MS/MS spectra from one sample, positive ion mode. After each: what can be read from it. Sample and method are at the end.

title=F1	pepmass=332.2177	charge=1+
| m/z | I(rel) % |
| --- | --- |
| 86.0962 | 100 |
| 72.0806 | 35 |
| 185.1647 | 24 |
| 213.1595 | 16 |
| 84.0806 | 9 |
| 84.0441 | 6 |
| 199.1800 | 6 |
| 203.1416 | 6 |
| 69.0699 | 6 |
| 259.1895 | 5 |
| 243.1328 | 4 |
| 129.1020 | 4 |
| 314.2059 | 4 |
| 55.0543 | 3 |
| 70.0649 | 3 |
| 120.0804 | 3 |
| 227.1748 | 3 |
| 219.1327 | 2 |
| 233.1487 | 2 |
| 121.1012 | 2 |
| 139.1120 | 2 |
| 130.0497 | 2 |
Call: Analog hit: H-Leu-Ile-OH | CCC(C)C(NC(=O)C(N)CC(C)C)C(=O)O | [M+H]+ | delta +87.0320 | +C3H5NO2. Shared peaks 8, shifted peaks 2. That gives C15H29N3O5 ([M+H]+). The formula is firmer than the structure. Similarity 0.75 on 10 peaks. tR 189 s.
Peak formulas, by exact mass: m/z 55.0543 C4H7+; m/z 69.0699 C5H9+; m/z 70.0649 C4H8N+; m/z 72.0806 C4H10N+; m/z 84.0806 C5H10N+; m/z 86.0962 C5H12N+; m/z 120.0804 C8H10N+; m/z 129.1020 C6H13N2O+; m/z 185.1647 C10H21N2O+; m/z 199.1800 C11H23N2O+; m/z 219.1327 C9H19N2O4+; m/z 233.1487 C10H21N2O4+ (loss of C5H9NO)

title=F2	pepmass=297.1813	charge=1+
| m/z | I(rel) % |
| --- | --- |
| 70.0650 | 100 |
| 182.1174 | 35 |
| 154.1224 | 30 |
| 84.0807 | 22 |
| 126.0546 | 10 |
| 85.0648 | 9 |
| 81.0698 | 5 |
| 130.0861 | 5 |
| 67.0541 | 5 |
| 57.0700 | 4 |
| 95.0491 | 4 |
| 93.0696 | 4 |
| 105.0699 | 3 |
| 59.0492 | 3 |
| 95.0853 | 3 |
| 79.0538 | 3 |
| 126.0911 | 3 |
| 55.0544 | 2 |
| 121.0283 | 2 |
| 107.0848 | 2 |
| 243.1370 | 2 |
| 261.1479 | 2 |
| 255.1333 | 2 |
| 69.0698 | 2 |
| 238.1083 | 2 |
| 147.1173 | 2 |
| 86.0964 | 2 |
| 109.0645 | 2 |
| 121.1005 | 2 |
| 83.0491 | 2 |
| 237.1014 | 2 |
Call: Ion formula probably C15H25N2O4+. Estimated probability 0.67. tR 270 s.
Peak formulas, by exact mass: m/z 57.0700 C4H9+; m/z 67.0541 C5H7+; m/z 70.0650 C4H8N+; m/z 81.0698 C6H9+; m/z 84.0807 C5H10N+; m/z 85.0648 C5H9O+; m/z 126.0546 C6H8NO2+; m/z 130.0861 C6H12NO2+; m/z 154.1224 C9H16NO+; m/z 182.1174 C10H16NO2+

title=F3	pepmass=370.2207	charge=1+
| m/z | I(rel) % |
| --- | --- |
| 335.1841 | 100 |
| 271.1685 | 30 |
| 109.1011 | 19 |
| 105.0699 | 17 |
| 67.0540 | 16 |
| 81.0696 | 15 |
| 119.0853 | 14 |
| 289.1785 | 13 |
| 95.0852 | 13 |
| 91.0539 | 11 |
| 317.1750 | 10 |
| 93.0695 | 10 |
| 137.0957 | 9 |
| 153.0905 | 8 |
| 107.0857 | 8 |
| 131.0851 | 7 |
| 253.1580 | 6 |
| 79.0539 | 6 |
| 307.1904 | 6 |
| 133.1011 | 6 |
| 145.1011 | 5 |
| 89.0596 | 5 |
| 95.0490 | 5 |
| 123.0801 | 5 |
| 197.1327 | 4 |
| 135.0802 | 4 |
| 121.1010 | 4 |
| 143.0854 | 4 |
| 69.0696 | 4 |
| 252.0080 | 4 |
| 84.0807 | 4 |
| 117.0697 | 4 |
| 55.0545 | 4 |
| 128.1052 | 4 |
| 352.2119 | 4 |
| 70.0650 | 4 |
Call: Ion formula probably C19H32NO6+. Estimated probability 0.72. tR 275 s.
Peak formulas, by exact mass: m/z 67.0540 C5H7+; m/z 69.0696 C5H9+; m/z 79.0539 C6H7+; m/z 81.0696 C6H9+; m/z 89.0596 C4H9O2+; m/z 91.0539 C7H7+; m/z 93.0695 C7H9+; m/z 95.0490 C6H7O+; m/z 95.0852 C7H11+; m/z 105.0699 C8H9+; m/z 107.0857 C8H11+; m/z 109.1011 C8H13+; m/z 119.0853 C9H11+; m/z 121.1010 C9H13+; m/z 123.0801 C8H11O+; m/z 131.0851 C10H11+; m/z 133.1011 C10H13+; m/z 135.0802 C9H11O+; m/z 137.0957 C9H13O+; m/z 143.0854 C11H11+; m/z 145.1011 C11H13+; m/z 153.0905 C9H13O2+; m/z 197.1327 C15H17+; m/z 253.1580 C18H21O+; m/z 271.1685 C18H23O2+ (loss of CH9NO4); m/z 289.1785 C18H25O3+ (loss of CH7NO3); m/z 307.1904 C18H27O4+ (loss of CH5NO2); m/z 317.1750 C19H25O4+ (loss of 2 H2O + NH3); m/z 335.1841 C19H27O5+ (loss of H2O + NH3)

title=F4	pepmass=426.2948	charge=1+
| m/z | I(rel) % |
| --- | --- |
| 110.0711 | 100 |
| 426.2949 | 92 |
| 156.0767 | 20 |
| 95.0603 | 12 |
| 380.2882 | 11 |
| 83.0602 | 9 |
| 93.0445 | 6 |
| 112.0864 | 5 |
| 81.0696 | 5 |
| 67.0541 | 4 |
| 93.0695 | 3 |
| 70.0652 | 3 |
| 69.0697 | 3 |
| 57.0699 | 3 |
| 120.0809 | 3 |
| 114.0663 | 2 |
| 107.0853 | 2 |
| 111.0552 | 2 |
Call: Level 4: C22H39N3O5 | [M+H]+. tR 287 s.
Peak formulas, by exact mass: m/z 81.0696 C6H9+; m/z 83.0602 C4H7N2+; m/z 93.0445 C5H5N2+; m/z 95.0603 C5H7N2+; m/z 110.0711 C5H8N3+; m/z 112.0864 C5H10N3+; m/z 156.0767 C6H10N3O2+; m/z 426.2949 C22H40N3O5+ (precursor)

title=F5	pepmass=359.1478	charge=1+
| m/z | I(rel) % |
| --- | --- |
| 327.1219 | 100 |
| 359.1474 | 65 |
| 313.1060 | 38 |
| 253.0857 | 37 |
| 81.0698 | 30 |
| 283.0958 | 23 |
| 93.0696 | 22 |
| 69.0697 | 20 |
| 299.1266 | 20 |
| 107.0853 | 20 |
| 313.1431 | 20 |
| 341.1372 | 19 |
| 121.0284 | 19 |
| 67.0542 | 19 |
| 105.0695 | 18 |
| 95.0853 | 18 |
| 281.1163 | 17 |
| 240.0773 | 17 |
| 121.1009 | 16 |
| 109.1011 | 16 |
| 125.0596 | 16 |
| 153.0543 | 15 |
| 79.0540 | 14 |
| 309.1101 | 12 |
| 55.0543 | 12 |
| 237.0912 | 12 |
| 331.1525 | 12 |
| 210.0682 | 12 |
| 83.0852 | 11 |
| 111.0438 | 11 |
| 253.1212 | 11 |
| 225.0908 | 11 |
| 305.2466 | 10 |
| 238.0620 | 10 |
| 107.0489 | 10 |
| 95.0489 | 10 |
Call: Likely formula C20H22O6 ([M+H]+, ion C20H23O6+). Estimated probability 0.84. tR 295 s.
Ranked candidates for C20H22O6 [M+H]+: COc1cc(-c2cc3cc(CCCO)cc(OC)c3o2)cc(OC)c1O 0.45; COC1=C(OC)C(=O)C(Cc2ccc(CCCC(=O)O)cc2)=C(C)C1=O 0.04; other 0.51
Peak formulas, by exact mass: m/z 55.0543 C4H7+; m/z 67.0542 C5H7+; m/z 69.0697 C5H9+; m/z 79.0540 C6H7+; m/z 81.0698 C6H9+; m/z 83.0852 C6H11+; m/z 93.0696 C7H9+; m/z 95.0489 C6H7O+; m/z 95.0853 C7H11+; m/z 105.0695 C8H9+; m/z 107.0489 C7H7O+; m/z 107.0853 C8H11+; m/z 109.1011 C8H13+; m/z 111.0438 C6H7O2+; m/z 121.0284 C7H5O2+; m/z 121.1009 C9H13+; m/z 125.0596 C7H9O2+; m/z 153.0543 C8H9O3+; m/z 225.0908 C15H13O2+; m/z 237.0912 C16H13O2+; m/z 238.0620 C15H10O3+•; m/z 240.0773 C15H12O3+•; m/z 253.0857 C16H13O3+; m/z 253.1212 C17H17O2+; m/z 281.1163 C18H17O3+ (loss of C2H6O3); m/z 283.0958 C17H15O4+ (loss of C3H8O2); m/z 299.1266 C18H19O4+ (loss of C2H4O2); m/z 313.1060 C18H17O5+ (loss of C2H6O); m/z 313.1431 C19H21O4+ (loss of CH2O2); m/z 327.1219 C19H19O5+ (loss of CH4O); m/z 331.1525 C19H23O5+ (loss of CO); m/z 341.1372 C20H21O5+ (loss of H2O); m/z 359.1474 C20H23O6+ (precursor)

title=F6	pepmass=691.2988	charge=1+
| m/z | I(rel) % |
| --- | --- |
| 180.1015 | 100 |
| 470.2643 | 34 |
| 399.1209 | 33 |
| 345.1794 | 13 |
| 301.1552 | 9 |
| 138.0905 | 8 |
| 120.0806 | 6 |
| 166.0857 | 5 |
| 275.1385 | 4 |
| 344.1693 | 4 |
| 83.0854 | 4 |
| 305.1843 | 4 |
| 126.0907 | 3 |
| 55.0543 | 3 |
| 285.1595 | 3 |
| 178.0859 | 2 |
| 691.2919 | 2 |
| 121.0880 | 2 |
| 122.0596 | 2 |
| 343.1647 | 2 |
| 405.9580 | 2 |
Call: No annotation. tR 303 s.

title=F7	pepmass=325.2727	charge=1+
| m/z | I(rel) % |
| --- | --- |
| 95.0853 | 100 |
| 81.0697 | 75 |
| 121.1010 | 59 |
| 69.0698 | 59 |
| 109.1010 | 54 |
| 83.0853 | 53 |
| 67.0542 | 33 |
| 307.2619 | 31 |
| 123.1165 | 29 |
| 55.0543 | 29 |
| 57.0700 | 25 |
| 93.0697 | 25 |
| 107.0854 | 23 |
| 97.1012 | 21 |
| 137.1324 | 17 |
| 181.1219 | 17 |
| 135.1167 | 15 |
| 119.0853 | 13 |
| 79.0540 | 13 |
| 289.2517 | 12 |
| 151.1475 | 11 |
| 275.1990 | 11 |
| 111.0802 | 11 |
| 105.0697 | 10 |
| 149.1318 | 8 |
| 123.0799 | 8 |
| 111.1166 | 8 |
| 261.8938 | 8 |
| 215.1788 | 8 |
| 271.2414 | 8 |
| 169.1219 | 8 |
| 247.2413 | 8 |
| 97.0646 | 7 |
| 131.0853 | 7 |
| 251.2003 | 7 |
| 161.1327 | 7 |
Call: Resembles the [M+H-H2O]+ spectrum of 8-hydroxy-8-(3-octyloxiran-2-yl)octanoic acid (CCCCCCCCC1OC1C(O)CCCCCCC(=O)O, m/z 297.2424); the precursor differs by +C2H4. 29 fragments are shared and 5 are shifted. Ion formula C20H37O3+. Likely change: C2H4 more (chain two carbons longer, or two methyls). Treat the relationship as a lead only. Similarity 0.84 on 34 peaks. tR 382 s.
Peak formulas, by exact mass: m/z 55.0543 C4H7+; m/z 57.0700 C4H9+; m/z 67.0542 C5H7+; m/z 69.0698 C5H9+; m/z 79.0540 C6H7+; m/z 81.0697 C6H9+; m/z 83.0853 C6H11+; m/z 93.0697 C7H9+; m/z 95.0853 C7H11+; m/z 97.0646 C6H9O+; m/z 97.1012 C7H13+; m/z 105.0697 C8H9+; m/z 107.0854 C8H11+; m/z 109.1010 C8H13+; m/z 111.0802 C7H11O+; m/z 111.1166 C8H15+; m/z 119.0853 C9H11+; m/z 121.1010 C9H13+; m/z 123.0799 C8H11O+; m/z 123.1165 C9H15+; m/z 131.0853 C10H11+; m/z 135.1167 C10H15+; m/z 137.1324 C10H17+; m/z 149.1318 C11H17+; m/z 151.1475 C11H19+; m/z 161.1327 C12H17+; m/z 271.2414 C20H31+ (loss of 3 H2O); m/z 289.2517 C20H33O+ (loss of 2 H2O); m/z 307.2619 C20H35O2+ (loss of H2O)

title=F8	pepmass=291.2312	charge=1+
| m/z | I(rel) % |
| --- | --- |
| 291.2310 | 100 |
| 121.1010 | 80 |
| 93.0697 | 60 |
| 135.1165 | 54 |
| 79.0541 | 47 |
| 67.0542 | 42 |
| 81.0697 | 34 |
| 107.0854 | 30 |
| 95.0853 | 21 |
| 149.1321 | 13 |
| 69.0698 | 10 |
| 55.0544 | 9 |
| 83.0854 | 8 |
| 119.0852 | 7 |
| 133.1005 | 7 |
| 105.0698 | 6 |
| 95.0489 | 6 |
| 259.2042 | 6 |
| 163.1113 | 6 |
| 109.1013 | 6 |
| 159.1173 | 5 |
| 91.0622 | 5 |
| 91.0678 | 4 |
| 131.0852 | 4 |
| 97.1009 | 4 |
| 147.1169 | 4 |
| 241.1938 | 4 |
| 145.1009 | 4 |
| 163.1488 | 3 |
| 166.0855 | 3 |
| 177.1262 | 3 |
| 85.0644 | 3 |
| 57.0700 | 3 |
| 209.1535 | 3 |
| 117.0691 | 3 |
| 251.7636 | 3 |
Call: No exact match. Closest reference: FA 18:3;O ([M+H-H2O]+ 277.2162), shifted by +14.0157 (+CH2). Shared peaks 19, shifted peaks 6. Ion formula C19H31O2+. Likely change: one more CH2 (methylated form or homolog). The scaffold is a hypothesis. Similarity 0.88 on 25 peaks. tR 403 s.
Peak formulas, by exact mass: m/z 55.0544 C4H7+; m/z 57.0700 C4H9+; m/z 67.0542 C5H7+; m/z 69.0698 C5H9+; m/z 79.0541 C6H7+; m/z 81.0697 C6H9+; m/z 83.0854 C6H11+; m/z 93.0697 C7H9+; m/z 95.0853 C7H11+; m/z 97.1009 C7H13+; m/z 105.0698 C8H9+; m/z 107.0854 C8H11+; m/z 109.1013 C8H13+; m/z 117.0691 C9H9+; m/z 119.0852 C9H11+; m/z 121.1010 C9H13+; m/z 131.0852 C10H11+; m/z 133.1005 C10H13+; m/z 135.1165 C10H15+; m/z 145.1009 C11H13+; m/z 147.1169 C11H15+; m/z 149.1321 C11H17+; m/z 159.1173 C12H15+; m/z 163.1113 C11H15O+; m/z 163.1488 C12H19+; m/z 291.2310 C19H31O2+ (precursor)

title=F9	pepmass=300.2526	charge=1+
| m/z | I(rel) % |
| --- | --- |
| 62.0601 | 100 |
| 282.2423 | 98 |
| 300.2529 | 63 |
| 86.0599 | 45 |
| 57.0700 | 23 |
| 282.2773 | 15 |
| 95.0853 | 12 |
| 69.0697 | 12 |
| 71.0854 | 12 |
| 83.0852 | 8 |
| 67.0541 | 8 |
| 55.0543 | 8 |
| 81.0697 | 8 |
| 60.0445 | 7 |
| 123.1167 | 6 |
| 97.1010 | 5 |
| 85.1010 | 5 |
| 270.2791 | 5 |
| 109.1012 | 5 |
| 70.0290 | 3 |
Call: Likely formula C17H33NO3 ([M+H]+, ion C17H34NO3+). Estimated probability 0.86. tR 435 s.
Ranked candidates for C17H33NO3 [M+H]+: CCCCCCCCCCCCC(=O)CC(=O)NCCO (in silico) 0.06; 2-[methyl(tetradecanoyl)amino]acetic acid, CCCCCCCCCCCCCC(=O)N(C)CC(=O)O 0.03; CCCCC(=O)CCCCCCCCCC(=O)NCCO (in silico) 0.03; other 0.88
Peak formulas, by exact mass: m/z 55.0543 C4H7+; m/z 57.0700 C4H9+; m/z 60.0445 C2H6NO+; m/z 62.0601 C2H8NO+; m/z 67.0541 C5H7+; m/z 69.0697 C5H9+; m/z 71.0854 C5H11+; m/z 81.0697 C6H9+; m/z 83.0852 C6H11+; m/z 85.1010 C6H13+; m/z 86.0599 C4H8NO+; m/z 95.0853 C7H11+; m/z 97.1010 C7H13+; m/z 109.1012 C8H13+; m/z 123.1167 C9H15+; m/z 282.2423 C17H32NO2+ (loss of H2O); m/z 300.2529 C17H34NO3+ (precursor)

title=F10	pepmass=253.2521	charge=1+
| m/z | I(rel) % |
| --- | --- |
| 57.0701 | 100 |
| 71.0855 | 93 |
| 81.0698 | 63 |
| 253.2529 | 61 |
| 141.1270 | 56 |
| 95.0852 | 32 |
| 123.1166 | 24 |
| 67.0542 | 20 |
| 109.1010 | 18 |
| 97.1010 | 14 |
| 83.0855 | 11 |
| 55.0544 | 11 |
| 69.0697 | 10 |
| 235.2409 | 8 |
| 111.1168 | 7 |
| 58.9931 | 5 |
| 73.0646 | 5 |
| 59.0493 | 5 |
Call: Ion formula C17H33O+; adduct and structure open. Estimated probability 1.00. tR 519 s.
Peak formulas, by exact mass: m/z 55.0544 C4H7+; m/z 57.0701 C4H9+; m/z 59.0493 C3H7O+; m/z 67.0542 C5H7+; m/z 69.0697 C5H9+; m/z 71.0855 C5H11+; m/z 73.0646 C4H9O+; m/z 81.0698 C6H9+; m/z 83.0855 C6H11+; m/z 95.0852 C7H11+; m/z 97.1010 C7H13+; m/z 109.1010 C8H13+; m/z 111.1168 C8H15+; m/z 123.1166 C9H15+; m/z 141.1270 C9H17O+; m/z 235.2409 C17H31+ (loss of H2O); m/z 253.2529 C17H33O+ (precursor)

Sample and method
Species: Mus musculus
Mass spectrometer: Q Exactive
Preparation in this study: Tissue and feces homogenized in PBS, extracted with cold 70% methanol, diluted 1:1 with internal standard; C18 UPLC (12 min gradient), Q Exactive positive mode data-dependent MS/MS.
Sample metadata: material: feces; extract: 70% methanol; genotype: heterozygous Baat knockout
Title: BAAT knockout mouse metabolome
Keywords: Mouse, bile acid, BAAT
Repository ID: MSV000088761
